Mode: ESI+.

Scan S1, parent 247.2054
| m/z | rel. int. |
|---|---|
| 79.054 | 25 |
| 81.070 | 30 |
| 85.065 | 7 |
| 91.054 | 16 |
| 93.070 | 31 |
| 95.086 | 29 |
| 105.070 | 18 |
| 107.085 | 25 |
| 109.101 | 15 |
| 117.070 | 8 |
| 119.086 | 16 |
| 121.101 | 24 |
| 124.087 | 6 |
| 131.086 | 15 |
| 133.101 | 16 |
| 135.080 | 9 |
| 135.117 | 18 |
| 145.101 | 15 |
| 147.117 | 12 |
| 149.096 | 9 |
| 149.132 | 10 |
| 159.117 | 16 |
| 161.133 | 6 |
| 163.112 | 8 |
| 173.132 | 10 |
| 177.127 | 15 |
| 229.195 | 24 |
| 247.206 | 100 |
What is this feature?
Composition C17H27O+; not identified further. Estimated probability 1.00. Retention time: 12.5 min.
Annotated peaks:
  247.206 C17H27O+ precursor
  229.195 C17H25+ (H2O lost)
  177.127 C12H17O+ (C5H10 lost)
  173.132 C13H17+ (C4H10O lost)
  163.112 C11H15O+ (C6H12 lost)
  161.133 C12H17+ (C5H10O lost)
  159.117 C12H15+ (C5H12O lost)
  149.132 C11H17+ (C6H10O lost)
  149.096 C10H13O+ (C7H14 lost)
  147.117 C11H15+
  145.101 C11H13+
  135.117 C10H15+
  135.080 C9H11O+
  133.101 C10H13+
  131.086 C10H11+
  121.101 C9H13+
  119.086 C9H11+
  117.070 C9H9+
  109.101 C8H13+
  107.085 C8H11+
  105.070 C8H9+
  95.086 C7H11+
  93.070 C7H9+
  91.054 C7H7+
  85.065 C5H9O+
  81.070 C6H9+
  79.054 C6H7+

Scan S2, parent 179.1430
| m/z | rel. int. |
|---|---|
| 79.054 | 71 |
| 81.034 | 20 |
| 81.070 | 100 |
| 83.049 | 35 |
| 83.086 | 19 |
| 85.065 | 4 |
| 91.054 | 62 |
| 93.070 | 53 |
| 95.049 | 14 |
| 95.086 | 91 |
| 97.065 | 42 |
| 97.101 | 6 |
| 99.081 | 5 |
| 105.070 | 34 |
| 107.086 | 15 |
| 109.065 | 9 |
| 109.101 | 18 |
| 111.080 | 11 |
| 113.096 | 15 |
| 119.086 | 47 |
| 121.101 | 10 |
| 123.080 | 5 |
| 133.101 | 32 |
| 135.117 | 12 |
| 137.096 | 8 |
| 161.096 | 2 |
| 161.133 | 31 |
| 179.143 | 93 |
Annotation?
Composition C12H19O+; not identified further. Estimated probability 1.00. Retention time: 12.5 min.
Annotated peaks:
  179.143 C12H19O+ precursor
  161.133 C12H17+ (H2O lost)
  137.096 C9H13O+ (C3H6 lost)
  135.117 C10H15+ (C2H4O lost)
  133.101 C10H13+ (C2H6O lost)
  123.080 C8H11O+ (C4H8 lost)
  121.101 C9H13+ (C3H6O lost)
  119.086 C9H11+ (C3H8O lost)
  113.096 C7H13O+ (C5H6 lost)
  111.080 C7H11O+ (C5H8 lost)
  109.101 C8H13+ (C4H6O lost)
  109.065 C7H9O+ (C5H10 lost)
  107.086 C8H11+ (C4H8O lost)
  105.070 C8H9+ (C4H10O lost)
  99.081 C6H11O+ (C6H8 lost)
  97.101 C7H13+ (C5H6O lost)
  97.065 C6H9O+ (C6H10 lost)
  95.086 C7H11+ (C5H8O lost)
  95.049 C6H7O+ (C6H12 lost)
  93.070 C7H9+ (C5H10O lost)
  91.054 C7H7+ (C5H12O lost)
  85.065 C5H9O+ (C7H10 lost)
  83.086 C6H11+ (C6H8O lost)
  83.049 C5H7O+ (C7H12 lost)
  81.070 C6H9+ (C6H10O lost)
  81.034 C5H5O+ (C7H14 lost)
  79.054 C6H7+

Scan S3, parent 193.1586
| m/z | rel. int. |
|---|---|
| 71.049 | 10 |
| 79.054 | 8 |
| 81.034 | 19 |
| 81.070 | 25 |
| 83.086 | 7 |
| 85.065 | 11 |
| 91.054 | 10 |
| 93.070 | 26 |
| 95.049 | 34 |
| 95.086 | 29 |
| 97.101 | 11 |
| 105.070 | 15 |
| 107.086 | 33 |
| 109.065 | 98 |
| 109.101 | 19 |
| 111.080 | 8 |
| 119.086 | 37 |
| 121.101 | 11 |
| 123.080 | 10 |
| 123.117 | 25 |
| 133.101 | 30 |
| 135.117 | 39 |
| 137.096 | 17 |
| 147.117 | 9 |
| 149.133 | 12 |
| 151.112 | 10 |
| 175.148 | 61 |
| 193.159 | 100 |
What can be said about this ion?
Composition C13H21O+; not identified further. Estimated probability 1.00. Retention time: 12.4 min.
Annotated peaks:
  193.159 C13H21O+ precursor
  175.148 C13H19+ (H2O lost)
  151.112 C10H15O+ (C3H6 lost)
  149.133 C11H17+ (C2H4O lost)
  147.117 C11H15+ (C2H6O lost)
  137.096 C9H13O+ (C4H8 lost)
  135.117 C10H15+ (C3H6O lost)
  133.101 C10H13+ (C3H8O lost)
  123.117 C9H15+ (C4H6O lost)
  123.080 C8H11O+ (C5H10 lost)
  121.101 C9H13+ (C4H8O lost)
  119.086 C9H11+ (C4H10O lost)
  111.080 C7H11O+ (C6H10 lost)
  109.101 C8H13+ (C5H8O lost)
  109.065 C7H9O+ (C6H12 lost)
  107.086 C8H11+ (C5H10O lost)
  105.070 C8H9+ (C5H12O lost)
  97.101 C7H13+ (C6H8O lost)
  95.086 C7H11+ (C6H10O lost)
  95.049 C6H7O+ (C7H14 lost)
  93.070 C7H9+
  91.054 C7H7+
  85.065 C5H9O+
  83.086 C6H11+
  81.070 C6H9+
  81.034 C5H5O+
  79.054 C6H7+
  71.049 C4H7O+
Possible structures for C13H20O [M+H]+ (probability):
  Ionone, CC(=O)C=CC1C(C)=CCCC1(C)C 0.39
  pseudoionone, CC(=O)C=CC=C(C)CCC=C(C)C 0.10
  7-methyl-4-propan-2-yl-1,3,3a,4,5,7a-hexahydroinden-2-one, CC1=CCC(C(C)C)C2CC(=O)CC12 0.04
  not listed 0.47

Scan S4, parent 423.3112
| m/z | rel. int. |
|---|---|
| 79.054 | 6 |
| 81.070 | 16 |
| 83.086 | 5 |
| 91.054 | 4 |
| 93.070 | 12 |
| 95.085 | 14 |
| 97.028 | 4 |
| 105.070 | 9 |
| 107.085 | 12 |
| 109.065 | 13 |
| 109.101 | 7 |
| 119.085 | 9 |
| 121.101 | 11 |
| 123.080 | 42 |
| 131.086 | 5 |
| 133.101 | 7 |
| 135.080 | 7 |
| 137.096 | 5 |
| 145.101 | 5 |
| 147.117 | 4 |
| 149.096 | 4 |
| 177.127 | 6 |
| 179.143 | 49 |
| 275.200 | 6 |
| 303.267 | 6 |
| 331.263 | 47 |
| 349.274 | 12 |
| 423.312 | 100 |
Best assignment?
Composition C25H43O5+; not identified further. Estimated probability 0.97. Retention time: 12.4 min.
Annotated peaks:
  423.312 C25H43O5+ precursor
  349.274 C22H37O3+ (C3H6O2 lost)
  331.263 C22H35O2+ (C3H8O3 lost)
  303.267 C21H35O+
  275.200 C18H27O2+
  179.143 C12H19O+
  177.127 C12H17O+
  149.096 C10H13O+
  147.117 C11H15+
  145.101 C11H13+
  137.096 C9H13O+
  135.080 C9H11O+
  133.101 C10H13+
  131.086 C10H11+
  123.080 C8H11O+
  121.101 C9H13+
  119.085 C9H11+
  109.101 C8H13+
  109.065 C7H9O+
  107.085 C8H11+
  105.070 C8H9+
  97.028 C5H5O2+
  95.085 C7H11+
  93.070 C7H9+
  91.054 C7H7+
  83.086 C6H11+
  81.070 C6H9+
  79.054 C6H7+

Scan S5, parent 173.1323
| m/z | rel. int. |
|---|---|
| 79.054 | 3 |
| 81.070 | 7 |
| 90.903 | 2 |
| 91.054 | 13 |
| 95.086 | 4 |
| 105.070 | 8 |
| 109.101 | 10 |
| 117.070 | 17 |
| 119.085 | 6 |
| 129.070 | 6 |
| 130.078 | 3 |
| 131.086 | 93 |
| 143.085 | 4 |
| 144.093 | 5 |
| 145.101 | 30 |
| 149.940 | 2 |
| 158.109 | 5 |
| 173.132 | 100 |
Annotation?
Composition C13H17+; not identified further. Estimated probability 0.99. Retention time: 12.6 min.
Annotated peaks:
  173.132 C13H17+ precursor
  145.101 C11H13+ (C2H4 lost)
  143.085 C11H11+ (C2H6 lost)
  131.086 C10H11+ (C3H6 lost)
  129.070 C10H9+ (C3H8 lost)
  119.085 C9H11+ (C4H6 lost)
  117.070 C9H9+ (C4H8 lost)
  109.101 C8H13+ (C5H4 lost)
  105.070 C8H9+ (C5H8 lost)
  95.086 C7H11+ (C6H6 lost)
  91.054 C7H7+ (C6H10 lost)
  81.070 C6H9+ (C7H8 lost)

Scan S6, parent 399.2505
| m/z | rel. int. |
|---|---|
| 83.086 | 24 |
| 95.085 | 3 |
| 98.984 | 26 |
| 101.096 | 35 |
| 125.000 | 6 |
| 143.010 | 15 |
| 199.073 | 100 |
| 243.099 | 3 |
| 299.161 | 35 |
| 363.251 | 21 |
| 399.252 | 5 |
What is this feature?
Tentative: Tri(butoxyethyl)phosphate (C18H39O7P, [M+H]+), CCCCOCCOP(=O)(OCCOCCCC)OCCOCCCC, or a close isomer. Class: Organic acids and derivatives > Organic phosphoric acids and derivatives. Retention time: 12.4 min.
Annotated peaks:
  399.252 C18H40O7P+ precursor
  299.161 C12H28O6P+
  243.099 C8H20O6P+
  199.073 C6H16O5P+
  143.010 C2H8O5P+
  125.000 C2H6O4P+
  101.096 C6H13O+
  98.984 H4O4P+
  83.086 C6H11+

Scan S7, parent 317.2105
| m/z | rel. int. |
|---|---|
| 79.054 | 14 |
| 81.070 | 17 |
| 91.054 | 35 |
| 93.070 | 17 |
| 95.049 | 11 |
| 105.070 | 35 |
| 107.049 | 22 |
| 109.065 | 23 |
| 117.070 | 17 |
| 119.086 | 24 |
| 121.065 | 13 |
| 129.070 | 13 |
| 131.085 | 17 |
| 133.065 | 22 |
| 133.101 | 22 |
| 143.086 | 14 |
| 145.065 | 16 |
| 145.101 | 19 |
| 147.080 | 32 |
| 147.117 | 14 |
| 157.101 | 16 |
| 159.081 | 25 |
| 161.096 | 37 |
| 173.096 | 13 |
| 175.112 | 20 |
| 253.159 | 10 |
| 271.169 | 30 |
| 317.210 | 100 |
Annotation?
Composition C20H29O3+; not identified further. Estimated probability 0.98. Retention time: 12.4 min.
Annotated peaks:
  317.210 C20H29O3+ precursor
  271.169 C18H23O2+ (C2H6O lost)
  253.159 C18H21O+ (C2H8O2 lost)
  175.112 C12H15O+
  173.096 C12H13O+
  161.096 C11H13O+
  159.081 C11H11O+
  157.101 C12H13+
  147.117 C11H15+
  147.080 C10H11O+
  145.101 C11H13+
  145.065 C10H9O+
  143.086 C11H11+
  133.101 C10H13+
  133.065 C9H9O+
  131.085 C10H11+
  129.070 C10H9+
  121.065 C8H9O+
  119.086 C9H11+
  117.070 C9H9+
  109.065 C7H9O+
  107.049 C7H7O+
  105.070 C8H9+
  95.049 C6H7O+
  93.070 C7H9+
  91.054 C7H7+
  81.070 C6H9+
  79.054 C6H7+

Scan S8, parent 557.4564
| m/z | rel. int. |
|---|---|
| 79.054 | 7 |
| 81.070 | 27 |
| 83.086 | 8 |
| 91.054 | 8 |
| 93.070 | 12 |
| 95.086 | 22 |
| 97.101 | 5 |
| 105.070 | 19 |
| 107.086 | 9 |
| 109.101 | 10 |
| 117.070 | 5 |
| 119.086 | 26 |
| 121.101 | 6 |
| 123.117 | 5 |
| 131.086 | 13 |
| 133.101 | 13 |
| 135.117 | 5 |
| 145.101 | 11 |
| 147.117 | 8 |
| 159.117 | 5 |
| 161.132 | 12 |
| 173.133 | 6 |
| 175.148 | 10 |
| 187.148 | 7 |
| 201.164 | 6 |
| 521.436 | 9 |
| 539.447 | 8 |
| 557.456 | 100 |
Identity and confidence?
Ion formula probably C36H61O4+. Estimated probability 0.70. Retention time: 12.3 min.
Annotated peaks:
  557.456 C36H61O4+ precursor
  539.447 C36H59O3+ (H2O lost)
  521.436 C36H57O2+ (2 H2O lost)
  201.164 C15H21+
  187.148 C14H19+
  175.148 C13H19+
  173.133 C13H17+
  161.132 C12H17+
  159.117 C12H15+
  147.117 C11H15+
  145.101 C11H13+
  135.117 C10H15+
  133.101 C10H13+
  131.086 C10H11+
  123.117 C9H15+
  121.101 C9H13+
  119.086 C9H11+
  117.070 C9H9+
  109.101 C8H13+
  107.086 C8H11+
  105.070 C8H9+
  97.101 C7H13+
  95.086 C7H11+
  93.070 C7H9+
  91.054 C7H7+
  83.086 C6H11+
  81.070 C6H9+
  79.054 C6H7+

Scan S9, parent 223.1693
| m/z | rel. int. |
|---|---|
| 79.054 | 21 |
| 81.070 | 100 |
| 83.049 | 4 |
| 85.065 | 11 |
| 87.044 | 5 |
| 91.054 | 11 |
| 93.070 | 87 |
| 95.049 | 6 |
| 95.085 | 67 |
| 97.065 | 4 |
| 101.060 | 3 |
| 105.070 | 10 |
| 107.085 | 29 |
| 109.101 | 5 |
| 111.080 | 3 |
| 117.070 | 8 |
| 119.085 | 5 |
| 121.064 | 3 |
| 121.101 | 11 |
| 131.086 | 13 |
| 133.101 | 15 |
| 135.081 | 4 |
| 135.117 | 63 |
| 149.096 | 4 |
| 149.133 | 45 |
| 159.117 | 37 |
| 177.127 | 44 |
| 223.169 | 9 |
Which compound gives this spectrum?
Composition C14H23O2+; not identified further. Estimated probability 1.00. Retention time: 12.4 min.
Annotated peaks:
  223.169 C14H23O2+ precursor
  177.127 C12H17O+ (C2H6O lost)
  159.117 C12H15+ (C2H8O2 lost)
  149.133 C11H17+ (C3H6O2 lost)
  149.096 C10H13O+ (C4H10O lost)
  135.117 C10H15+ (C4H8O2 lost)
  133.101 C10H13+ (C4H10O2 lost)
  121.101 C9H13+
  119.085 C9H11+
  117.070 C9H9+
  109.101 C8H13+
  107.085 C8H11+
  105.070 C8H9+
  95.085 C7H11+
  95.049 C6H7O+
  93.070 C7H9+
  91.054 C7H7+
  87.044 C4H7O2+
  85.065 C5H9O+
  81.070 C6H9+
  79.054 C6H7+

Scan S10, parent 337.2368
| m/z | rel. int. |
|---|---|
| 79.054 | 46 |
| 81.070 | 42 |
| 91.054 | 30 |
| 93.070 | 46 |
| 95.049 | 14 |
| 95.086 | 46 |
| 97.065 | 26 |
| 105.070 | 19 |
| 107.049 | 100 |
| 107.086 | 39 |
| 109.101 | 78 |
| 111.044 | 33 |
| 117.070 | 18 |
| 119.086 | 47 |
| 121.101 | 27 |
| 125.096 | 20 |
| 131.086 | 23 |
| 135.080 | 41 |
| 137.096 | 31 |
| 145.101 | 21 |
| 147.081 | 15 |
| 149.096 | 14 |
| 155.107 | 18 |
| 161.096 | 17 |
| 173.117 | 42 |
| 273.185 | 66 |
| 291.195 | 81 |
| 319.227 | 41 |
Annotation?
Composition C20H33O4+; not identified further. Estimated probability 1.00. Retention time: 12.5 min.
Annotated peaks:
  319.227 C20H31O3+ (H2O lost)
  291.195 C18H27O3+ (C2H6O lost)
  273.185 C18H25O2+ (C2H8O2 lost)
  173.117 C9H17O3+
  161.096 C11H13O+
  155.107 C9H15O2+
  149.096 C10H13O+
  147.081 C10H11O+
  145.101 C11H13+
  137.096 C9H13O+
  135.080 C9H11O+
  131.086 C10H11+
  125.096 C8H13O+
  121.101 C9H13+
  119.086 C9H11+
  117.070 C9H9+
  111.044 C6H7O2+
  109.101 C8H13+
  107.086 C8H11+
  107.049 C7H7O+
  105.070 C8H9+
  97.065 C6H9O+
  95.086 C7H11+
  95.049 C6H7O+
  93.070 C7H9+
  91.054 C7H7+
  81.070 C6H9+
  79.054 C6H7+

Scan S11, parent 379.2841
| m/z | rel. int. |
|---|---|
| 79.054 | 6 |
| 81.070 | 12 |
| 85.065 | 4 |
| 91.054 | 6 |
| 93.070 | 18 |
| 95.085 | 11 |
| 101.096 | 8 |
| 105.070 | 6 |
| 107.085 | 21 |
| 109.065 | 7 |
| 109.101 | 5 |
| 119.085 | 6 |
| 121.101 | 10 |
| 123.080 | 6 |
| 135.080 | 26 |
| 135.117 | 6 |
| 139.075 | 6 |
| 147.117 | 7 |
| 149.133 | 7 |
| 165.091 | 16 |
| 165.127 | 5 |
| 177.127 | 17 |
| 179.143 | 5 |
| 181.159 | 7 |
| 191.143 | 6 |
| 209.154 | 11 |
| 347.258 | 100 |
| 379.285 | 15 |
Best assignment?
Composition C23H39O4+; not identified further. Estimated probability 0.99. Retention time: 12.4 min.
Annotated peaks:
  379.285 C23H39O4+ precursor
  347.258 C22H35O3+ (CH4O lost)
  209.154 C13H21O2+
  191.143 C13H19O+
  181.159 C12H21O+
  179.143 C12H19O+
  177.127 C12H17O+
  165.127 C11H17O+
  165.091 C10H13O2+
  149.133 C11H17+
  147.117 C11H15+
  139.075 C8H11O2+
  135.117 C10H15+
  135.080 C9H11O+
  123.080 C8H11O+
  121.101 C9H13+
  119.085 C9H11+
  109.101 C8H13+
  109.065 C7H9O+
  107.085 C8H11+
  105.070 C8H9+
  101.096 C6H13O+
  95.085 C7H11+
  93.070 C7H9+
  91.054 C7H7+
  85.065 C5H9O+
  81.070 C6H9+
  79.054 C6H7+

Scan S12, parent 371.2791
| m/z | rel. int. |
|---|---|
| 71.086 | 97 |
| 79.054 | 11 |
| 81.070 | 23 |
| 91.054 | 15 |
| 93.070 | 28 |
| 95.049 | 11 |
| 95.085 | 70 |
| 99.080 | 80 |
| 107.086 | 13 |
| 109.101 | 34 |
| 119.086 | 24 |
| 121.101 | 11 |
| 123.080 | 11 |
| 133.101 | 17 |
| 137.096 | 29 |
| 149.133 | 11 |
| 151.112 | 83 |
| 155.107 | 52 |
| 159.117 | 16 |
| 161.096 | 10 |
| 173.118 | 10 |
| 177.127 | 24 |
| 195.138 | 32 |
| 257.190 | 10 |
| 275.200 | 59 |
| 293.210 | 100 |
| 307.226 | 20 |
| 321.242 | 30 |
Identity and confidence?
C21H39O5+; most likely C21H38O5 as [M+H]+. No structure assigned. Estimated probability 0.87. Retention time: 12.4 min.
Annotated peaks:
  321.242 C20H33O3+ (CH6O2 lost)
  307.226 C19H31O3+ (C2H8O2 lost)
  293.210 C18H29O3+ (C3H10O2 lost)
  275.200 C18H27O2+ (C3H12O3 lost)
  257.190 C18H25O+
  195.138 C12H19O2+
  177.127 C12H17O+
  173.118 C9H17O3+
  161.096 C11H13O+
  159.117 C12H15+
  155.107 C9H15O2+
  151.112 C10H15O+
  149.133 C11H17+
  137.096 C9H13O+
  133.101 C10H13+
  123.080 C8H11O+
  121.101 C9H13+
  119.086 C9H11+
  109.101 C8H13+
  107.086 C8H11+
  99.080 C6H11O+
  95.085 C7H11+
  95.049 C6H7O+
  93.070 C7H9+
  91.054 C7H7+
  81.070 C6H9+
  79.054 C6H7+
  71.086 C5H11+

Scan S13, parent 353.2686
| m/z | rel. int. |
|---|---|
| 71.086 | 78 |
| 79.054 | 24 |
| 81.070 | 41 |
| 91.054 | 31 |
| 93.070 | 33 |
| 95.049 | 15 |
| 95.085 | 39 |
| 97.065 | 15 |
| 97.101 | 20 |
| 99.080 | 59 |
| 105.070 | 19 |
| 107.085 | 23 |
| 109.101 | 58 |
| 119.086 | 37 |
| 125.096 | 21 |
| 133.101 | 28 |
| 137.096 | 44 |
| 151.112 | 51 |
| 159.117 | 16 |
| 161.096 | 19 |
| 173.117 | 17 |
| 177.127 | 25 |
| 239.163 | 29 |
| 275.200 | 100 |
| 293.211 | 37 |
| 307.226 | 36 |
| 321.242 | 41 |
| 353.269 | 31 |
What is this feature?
Ion formula probably C21H37O4+. Estimated probability 0.88. Retention time: 12.4 min.
Annotated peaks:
  353.269 C21H37O4+ precursor
  321.242 C20H33O3+ (CH4O lost)
  307.226 C19H31O3+ (C2H6O lost)
  293.211 C18H29O3+ (C3H8O lost)
  275.200 C18H27O2+ (C3H10O2 lost)
  239.163 C14H23O3+
  177.127 C12H17O+
  173.117 C9H17O3+
  161.096 C11H13O+
  159.117 C12H15+
  151.112 C10H15O+
  137.096 C9H13O+
  133.101 C10H13+
  125.096 C8H13O+
  119.086 C9H11+
  109.101 C8H13+
  107.085 C8H11+
  105.070 C8H9+
  99.080 C6H11O+
  97.101 C7H13+
  97.065 C6H9O+
  95.085 C7H11+
  95.049 C6H7O+
  93.070 C7H9+
  91.054 C7H7+
  81.070 C6H9+
  79.054 C6H7+
  71.086 C5H11+

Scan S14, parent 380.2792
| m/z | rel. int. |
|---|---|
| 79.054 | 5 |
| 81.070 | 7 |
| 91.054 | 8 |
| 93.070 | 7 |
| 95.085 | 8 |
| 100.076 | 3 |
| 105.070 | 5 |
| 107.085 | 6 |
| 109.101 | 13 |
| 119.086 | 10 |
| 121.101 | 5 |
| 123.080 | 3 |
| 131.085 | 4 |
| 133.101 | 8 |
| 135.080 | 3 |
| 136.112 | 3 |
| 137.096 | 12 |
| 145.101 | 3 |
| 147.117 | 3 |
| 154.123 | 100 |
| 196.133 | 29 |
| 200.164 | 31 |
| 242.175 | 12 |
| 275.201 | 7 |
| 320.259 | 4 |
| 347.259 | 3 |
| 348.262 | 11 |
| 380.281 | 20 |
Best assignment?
Composition C22H38NO4+; not identified further. Estimated probability 0.98. Retention time: 12.4 min.
Annotated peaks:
  380.281 C22H38NO4+ precursor
  320.259 C20H34NO2+ (C2H4O2 lost)
  275.201 C18H27O2+
  242.175 C13H24NO3+
  200.164 C11H22NO2+
  196.133 C11H18NO2+
  154.123 C9H16NO+
  137.096 C9H13O+
  133.101 C10H13+
  121.101 C9H13+
  119.086 C9H11+
  109.101 C8H13+
  107.085 C8H11+
  105.070 C8H9+
  95.085 C7H11+
  93.070 C7H9+
  91.054 C7H7+
  81.070 C6H9+
  79.054 C6H7+

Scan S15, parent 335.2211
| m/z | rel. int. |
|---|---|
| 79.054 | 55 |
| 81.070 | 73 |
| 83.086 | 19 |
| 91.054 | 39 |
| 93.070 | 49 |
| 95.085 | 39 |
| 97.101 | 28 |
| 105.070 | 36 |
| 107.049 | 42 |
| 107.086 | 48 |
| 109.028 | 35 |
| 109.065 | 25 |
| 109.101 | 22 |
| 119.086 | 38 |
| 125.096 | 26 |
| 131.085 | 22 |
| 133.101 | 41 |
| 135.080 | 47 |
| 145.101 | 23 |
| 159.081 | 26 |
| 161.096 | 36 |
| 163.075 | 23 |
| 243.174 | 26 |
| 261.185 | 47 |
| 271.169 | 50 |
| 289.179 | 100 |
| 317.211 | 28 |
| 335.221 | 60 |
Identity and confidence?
Composition C20H31O4+; not identified further. Estimated probability 1.00. Retention time: 12.3 min.
Annotated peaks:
  335.221 C20H31O4+ precursor
  317.211 C20H29O3+ (H2O lost)
  289.179 C18H25O3+ (C2H6O lost)
  271.169 C18H23O2+ (C2H8O2 lost)
  261.185 C17H25O2+ (C3H6O2 lost)
  243.174 C17H23O+ (C3H8O3 lost)
  163.075 C10H11O2+
  161.096 C11H13O+
  159.081 C11H11O+
  145.101 C11H13+
  135.080 C9H11O+
  133.101 C10H13+
  131.085 C10H11+
  125.096 C8H13O+
  119.086 C9H11+
  109.101 C8H13+
  109.065 C7H9O+
  109.028 C6H5O2+
  107.086 C8H11+
  107.049 C7H7O+
  105.070 C8H9+
  97.101 C7H13+
  95.085 C7H11+
  93.070 C7H9+
  91.054 C7H7+
  83.086 C6H11+
  81.070 C6H9+
  79.054 C6H7+

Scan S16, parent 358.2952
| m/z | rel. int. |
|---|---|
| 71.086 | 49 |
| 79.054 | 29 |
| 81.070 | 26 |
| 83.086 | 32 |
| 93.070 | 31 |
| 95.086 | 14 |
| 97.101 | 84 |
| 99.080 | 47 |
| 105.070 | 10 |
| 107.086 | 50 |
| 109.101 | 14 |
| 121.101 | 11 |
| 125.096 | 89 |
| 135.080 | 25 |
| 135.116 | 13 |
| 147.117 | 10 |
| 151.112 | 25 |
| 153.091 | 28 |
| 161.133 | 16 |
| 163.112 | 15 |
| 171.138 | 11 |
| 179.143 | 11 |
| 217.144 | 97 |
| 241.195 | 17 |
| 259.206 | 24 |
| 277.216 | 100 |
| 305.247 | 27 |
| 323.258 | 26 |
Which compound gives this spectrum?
Ion formula probably C20H40NO4+. Estimated probability 0.56. Retention time: 12.4 min.
Annotated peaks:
  323.258 C20H35O3+ (H2O + NH3 lost)
  305.247 C20H33O2+ (2 H2O + NH3 lost)
  277.216 C18H29O2+ (C2H11NO2 lost)
  259.206 C18H27O+ (C2H13NO3 lost)
  241.195 C18H25+
  217.144 C11H21O4+
  179.143 C12H19O+
  171.138 C10H19O2+
  163.112 C11H15O+
  161.133 C12H17+
  153.091 C9H13O2+
  151.112 C10H15O+
  147.117 C11H15+
  135.116 C10H15+
  135.080 C9H11O+
  125.096 C8H13O+
  121.101 C9H13+
  109.101 C8H13+
  107.086 C8H11+
  105.070 C8H9+
  99.080 C6H11O+
  97.101 C7H13+
  95.086 C7H11+
  93.070 C7H9+
  83.086 C6H11+
  81.070 C6H9+
  79.054 C6H7+
  71.086 C5H11+

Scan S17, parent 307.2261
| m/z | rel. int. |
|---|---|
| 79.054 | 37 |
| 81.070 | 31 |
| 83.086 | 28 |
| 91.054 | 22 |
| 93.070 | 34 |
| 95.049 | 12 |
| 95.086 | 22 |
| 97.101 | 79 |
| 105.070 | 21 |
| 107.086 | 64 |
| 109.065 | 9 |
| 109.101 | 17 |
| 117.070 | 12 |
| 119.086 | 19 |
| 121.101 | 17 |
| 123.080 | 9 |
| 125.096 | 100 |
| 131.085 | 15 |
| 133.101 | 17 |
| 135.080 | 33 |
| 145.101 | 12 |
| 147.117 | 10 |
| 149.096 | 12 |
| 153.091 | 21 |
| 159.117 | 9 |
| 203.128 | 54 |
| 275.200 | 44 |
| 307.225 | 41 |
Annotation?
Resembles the [M+H-H2O]+ spectrum of FA 18:3;O2 (m/z 293.2111); the precursor differs by +CH2. 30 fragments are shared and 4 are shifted. That gives C19H31O3+. Suggests one more CH2 (methylated form or homolog). The formula is firmer than the structure. Retention time: 12.3 min.
Annotated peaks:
  307.225 C19H31O3+ precursor
  275.200 C18H27O2+ (CH4O lost)
  159.117 C12H15+
  149.096 C10H13O+
  147.117 C11H15+
  145.101 C11H13+
  135.080 C9H11O+
  133.101 C10H13+
  131.085 C10H11+
  125.096 C8H13O+
  123.080 C8H11O+
  121.101 C9H13+
  119.086 C9H11+
  117.070 C9H9+
  109.101 C8H13+
  109.065 C7H9O+
  107.086 C8H11+
  105.070 C8H9+
  97.101 C7H13+
  95.086 C7H11+
  95.049 C6H7O+
  93.070 C7H9+
  91.054 C7H7+
  83.086 C6H11+
  81.070 C6H9+
  79.054 C6H7+

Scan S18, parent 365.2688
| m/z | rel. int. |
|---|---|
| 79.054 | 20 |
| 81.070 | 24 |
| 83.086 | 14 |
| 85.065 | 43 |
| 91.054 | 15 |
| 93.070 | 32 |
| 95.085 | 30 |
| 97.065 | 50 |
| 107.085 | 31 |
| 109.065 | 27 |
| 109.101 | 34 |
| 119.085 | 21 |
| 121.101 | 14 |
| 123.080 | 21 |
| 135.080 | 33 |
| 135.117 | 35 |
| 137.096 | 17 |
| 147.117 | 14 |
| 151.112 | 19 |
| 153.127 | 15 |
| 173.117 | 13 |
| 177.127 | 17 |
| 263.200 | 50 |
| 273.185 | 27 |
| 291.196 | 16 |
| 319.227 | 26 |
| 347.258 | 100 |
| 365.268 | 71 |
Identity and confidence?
Composition C22H37O4+; not identified further. Estimated probability 0.99. Retention time: 12.4 min.
Annotated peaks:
  365.268 C22H37O4+ precursor
  347.258 C22H35O3+ (H2O lost)
  319.227 C20H31O3+ (C2H6O lost)
  291.196 C18H27O3+ (C4H10O lost)
  263.200 C17H27O2+
  177.127 C12H17O+
  173.117 C9H17O3+
  153.127 C10H17O+
  151.112 C10H15O+
  147.117 C11H15+
  137.096 C9H13O+
  135.117 C10H15+
  135.080 C9H11O+
  123.080 C8H11O+
  121.101 C9H13+
  119.085 C9H11+
  109.101 C8H13+
  109.065 C7H9O+
  107.085 C8H11+
  97.065 C6H9O+
  95.085 C7H11+
  93.070 C7H9+
  91.054 C7H7+
  85.065 C5H9O+
  83.086 C6H11+
  81.070 C6H9+
  79.054 C6H7+

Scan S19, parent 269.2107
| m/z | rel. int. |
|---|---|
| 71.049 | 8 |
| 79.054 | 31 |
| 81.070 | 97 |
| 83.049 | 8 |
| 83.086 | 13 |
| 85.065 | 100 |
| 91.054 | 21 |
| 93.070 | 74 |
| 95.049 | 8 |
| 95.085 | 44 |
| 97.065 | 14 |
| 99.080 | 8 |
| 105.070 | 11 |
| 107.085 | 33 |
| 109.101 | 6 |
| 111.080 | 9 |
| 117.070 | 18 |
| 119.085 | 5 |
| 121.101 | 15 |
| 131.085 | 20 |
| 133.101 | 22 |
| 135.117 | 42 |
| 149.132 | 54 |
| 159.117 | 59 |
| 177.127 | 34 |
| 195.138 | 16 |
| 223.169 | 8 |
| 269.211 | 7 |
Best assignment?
Ion formula probably C16H29O3+. Estimated probability 0.86. Retention time: 12.4 min.
Annotated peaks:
  269.211 C16H29O3+ precursor
  223.169 C14H23O2+ (C2H6O lost)
  195.138 C12H19O2+ (C4H10O lost)
  149.132 C11H17+
  135.117 C10H15+
  133.101 C10H13+
  131.085 C10H11+
  121.101 C9H13+
  119.085 C9H11+
  117.070 C9H9+
  111.080 C7H11O+
  109.101 C8H13+
  107.085 C8H11+
  105.070 C8H9+
  99.080 C6H11O+
  97.065 C6H9O+
  95.085 C7H11+
  95.049 C6H7O+
  93.070 C7H9+
  91.054 C7H7+
  85.065 C5H9O+
  83.086 C6H11+
  83.049 C5H7O+
  81.070 C6H9+
  79.054 C6H7+
  71.049 C4H7O+

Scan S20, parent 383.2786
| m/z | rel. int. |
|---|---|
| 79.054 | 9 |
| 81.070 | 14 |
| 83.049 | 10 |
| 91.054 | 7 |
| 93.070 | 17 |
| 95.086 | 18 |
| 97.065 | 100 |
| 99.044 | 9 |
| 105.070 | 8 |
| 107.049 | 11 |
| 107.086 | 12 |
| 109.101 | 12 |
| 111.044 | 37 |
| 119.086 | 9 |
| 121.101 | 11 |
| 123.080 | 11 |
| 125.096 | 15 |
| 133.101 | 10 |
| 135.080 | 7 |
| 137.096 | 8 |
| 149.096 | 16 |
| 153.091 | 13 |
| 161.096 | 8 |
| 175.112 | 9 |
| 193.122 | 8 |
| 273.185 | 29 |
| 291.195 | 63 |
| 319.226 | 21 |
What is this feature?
Composition C22H39O5+; not identified further. Estimated probability 0.98. Retention time: 12.4 min.
Annotated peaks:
  319.226 C20H31O3+ (C2H8O2 lost)
  193.122 C12H17O2+
  175.112 C12H15O+
  161.096 C11H13O+
  153.091 C9H13O2+
  149.096 C10H13O+
  137.096 C9H13O+
  135.080 C9H11O+
  133.101 C10H13+
  125.096 C8H13O+
  123.080 C8H11O+
  121.101 C9H13+
  119.086 C9H11+
  111.044 C6H7O2+
  109.101 C8H13+
  107.086 C8H11+
  107.049 C7H7O+
  105.070 C8H9+
  99.044 C5H7O2+
  97.065 C6H9O+
  95.086 C7H11+
  93.070 C7H9+
  91.054 C7H7+
  83.049 C5H7O+
  81.070 C6H9+
  79.054 C6H7+

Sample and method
Species: Solanum lycopersicum
Mass spectrometer: Q Exactive
Sample metadata: method: Scherzo column, positive ESI, Q Exactive; extract: methanol-water (1:1); time: 48h; material: Seedling
Project: Tomato Endophyte Positive Mode
Repository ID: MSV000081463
